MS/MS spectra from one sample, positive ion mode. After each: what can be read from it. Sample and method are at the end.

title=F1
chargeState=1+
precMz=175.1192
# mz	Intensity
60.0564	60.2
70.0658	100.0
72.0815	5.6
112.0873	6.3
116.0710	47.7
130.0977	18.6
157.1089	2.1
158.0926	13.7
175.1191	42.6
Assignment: C6H14N4O2, seen as [M+H]+. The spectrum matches Arginine, N=C(N)NCCCC(N)C(=O)O (MSI level 2). Stereochemistry is not determined. Elutes at 50 s.

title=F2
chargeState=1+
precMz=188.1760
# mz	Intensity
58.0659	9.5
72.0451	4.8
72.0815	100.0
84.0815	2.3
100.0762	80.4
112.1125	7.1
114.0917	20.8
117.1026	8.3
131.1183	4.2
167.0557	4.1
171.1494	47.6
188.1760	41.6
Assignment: [M+H]+ of N1-Acetylspermidine (C9H21N3O); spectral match. CC(=O)NCCCNCCCCN No standard was run, so an isomer is possible. Elutes at 50 s.

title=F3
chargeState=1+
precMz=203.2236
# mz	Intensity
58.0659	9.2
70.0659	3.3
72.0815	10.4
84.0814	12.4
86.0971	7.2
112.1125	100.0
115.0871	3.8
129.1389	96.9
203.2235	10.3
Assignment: Level 2: Spermine | C10H26N4 | [M+H]+ | C(CCNCCCN)CNCCCN. Elutes at 58 s.

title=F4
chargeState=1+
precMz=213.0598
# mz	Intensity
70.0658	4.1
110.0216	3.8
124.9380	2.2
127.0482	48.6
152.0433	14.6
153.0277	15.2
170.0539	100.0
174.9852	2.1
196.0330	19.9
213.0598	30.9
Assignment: Ion C5H10N4NaO4+, likely [M+Na]+ of C5H10N4O4; structure open. Elutes at 59 s.
Candidates for C5H10N4O4 [M+Na]+, with the chance of each: 2,3-bis(carbamoylamino)propanoic acid, NC(=O)NCC(NC(N)=O)C(=O)O (in silico), p=15%; NC(=O)N(CC(N)C(=O)O)C(N)=O (in silico), p=7%; something else, p=78%

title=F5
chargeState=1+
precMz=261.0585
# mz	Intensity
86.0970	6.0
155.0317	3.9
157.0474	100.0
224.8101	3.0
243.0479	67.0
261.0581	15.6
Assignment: Ion C8H14NaO8+, likely [M+Na]+ of C8H14O8; structure open. Elutes at 61 s.
Candidates for C8H14O8 [M+Na]+, with the chance of each: 3-Deoxy-manno-oct-2-ulosonic acid, O=C(O)C1(O)CC(O)C(O)C(C(O)CO)O1, p=29%; O=C(O)C1(O)CC(O)C(C(O)C(O)CO)O1, p=4%; CC(O)C(O)C(O)C(O)C(O)C(=O)C(=O)O (in silico), p=3%; something else, p=64%

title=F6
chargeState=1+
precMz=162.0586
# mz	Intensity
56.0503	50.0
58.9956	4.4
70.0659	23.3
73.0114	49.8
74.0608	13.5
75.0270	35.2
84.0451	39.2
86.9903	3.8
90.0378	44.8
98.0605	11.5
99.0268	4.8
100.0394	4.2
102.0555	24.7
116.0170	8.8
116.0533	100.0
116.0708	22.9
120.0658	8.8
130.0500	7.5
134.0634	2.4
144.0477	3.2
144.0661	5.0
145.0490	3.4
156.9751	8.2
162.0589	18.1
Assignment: Main product ions: 116.0533 C5H10NS+, 56.0503 C3H6N+. The ion is C6H12NO2S+. Elutes at 61 s.

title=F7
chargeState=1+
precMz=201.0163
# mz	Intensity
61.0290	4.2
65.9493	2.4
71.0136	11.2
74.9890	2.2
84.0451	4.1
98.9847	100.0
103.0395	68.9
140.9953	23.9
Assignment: Ion C4H10O7P+, likely [M+H]+ of C4H9O7P; structure open. Elutes at 65 s.
Candidates for C4H9O7P [M+H]+, with the chance of each: COC(=O)C(O)COP(=O)(O)O (in silico), p=20%; Erythrose 4-phosphate, O=CC(O)C(O)COP(=O)(O)O, p=8%; something else, p=72%

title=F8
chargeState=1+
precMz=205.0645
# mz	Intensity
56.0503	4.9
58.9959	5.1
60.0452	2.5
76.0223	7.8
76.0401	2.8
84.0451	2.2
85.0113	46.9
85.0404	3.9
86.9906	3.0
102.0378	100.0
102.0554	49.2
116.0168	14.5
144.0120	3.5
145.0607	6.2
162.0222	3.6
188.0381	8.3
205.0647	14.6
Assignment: Peaks explained: 102.0554 C4H8NO2+, 102.0378 C4H8NS+. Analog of Cys-gly (NC(CS)C(=O)NCC(=O)O); mass difference +26.0157, +C2H2. Likely C7H12N2O3S, observed as [M+H]+. Treat the relationship as a lead only. Elutes at 71 s.

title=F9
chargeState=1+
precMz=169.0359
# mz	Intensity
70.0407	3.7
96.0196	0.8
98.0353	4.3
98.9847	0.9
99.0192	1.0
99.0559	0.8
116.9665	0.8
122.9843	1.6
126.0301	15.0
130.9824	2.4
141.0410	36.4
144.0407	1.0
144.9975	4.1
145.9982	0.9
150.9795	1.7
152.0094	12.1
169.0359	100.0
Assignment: Putatively Uric acid (C5H4N4O3, [M+H]+): O=c1[nH]c(=O)c2[nH]c(=O)[nH]c2[nH]1 Stereochemistry is not determined. Elutes at 72 s.

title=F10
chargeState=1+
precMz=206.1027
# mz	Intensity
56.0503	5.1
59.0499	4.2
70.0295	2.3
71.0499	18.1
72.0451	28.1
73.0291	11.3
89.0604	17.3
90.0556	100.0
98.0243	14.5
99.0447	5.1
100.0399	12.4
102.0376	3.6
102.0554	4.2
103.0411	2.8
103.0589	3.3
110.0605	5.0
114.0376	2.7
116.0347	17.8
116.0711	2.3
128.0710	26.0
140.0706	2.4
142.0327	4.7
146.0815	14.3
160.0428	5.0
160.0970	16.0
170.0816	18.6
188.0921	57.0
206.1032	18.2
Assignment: Ion C8H16NO5+, likely [M+H]+ of C8H15NO5; structure open. Elutes at 74 s.
Candidates for C8H15NO5 [M+H]+, with the chance of each: 3-[(2,3-dihydroxy-3-methylbutanoyl)amino]propanoic acid, CC(C)(O)C(O)C(=O)NCCC(=O)O, p=12%; 3-[(2,4-dihydroxy-3-methylbutanoyl)amino]propanoic acid, CC(CO)C(O)C(=O)NCCC(=O)O, p=5%; something else, p=83%

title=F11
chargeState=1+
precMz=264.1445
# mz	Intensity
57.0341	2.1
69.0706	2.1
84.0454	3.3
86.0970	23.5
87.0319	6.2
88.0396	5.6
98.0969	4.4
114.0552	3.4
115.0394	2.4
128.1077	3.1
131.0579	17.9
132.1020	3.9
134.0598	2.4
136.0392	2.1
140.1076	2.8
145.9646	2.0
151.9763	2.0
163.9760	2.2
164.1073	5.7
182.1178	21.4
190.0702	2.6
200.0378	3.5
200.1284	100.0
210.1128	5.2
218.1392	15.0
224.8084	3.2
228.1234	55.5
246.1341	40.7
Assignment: Fragment formulas: 228.1234 C11H18NO4+, 200.1284 C10H18NO3+. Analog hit: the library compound | CC(C)CC(NC(C=O)C(O)C(O)C(O)CO)C(=O)O | [M+H]+ | delta -30.0106 | -CH2O. So [M+H]+ of C11H21NO6. The link is tentative. Elutes at 74 s.

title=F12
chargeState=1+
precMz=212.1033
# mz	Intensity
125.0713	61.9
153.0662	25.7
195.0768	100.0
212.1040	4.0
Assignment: Ion C9H14N3O3+, likely [M+H]+ of C9H13N3O3; structure open. Class: Carboxylic acids and derivatives. Elutes at 75 s.
Candidates for C9H13N3O3 [M+H]+, with the chance of each: NC(=O)CC1NC(=O)C2CCCN2C1=O (in silico), p=12%; something else, p=88%

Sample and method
Sample origin: Escherichia coli
Acquired on: Q Exactive HF
Treatment: CutA protein flow injection
Genotype: wild type
Extract: 20% methanol
Data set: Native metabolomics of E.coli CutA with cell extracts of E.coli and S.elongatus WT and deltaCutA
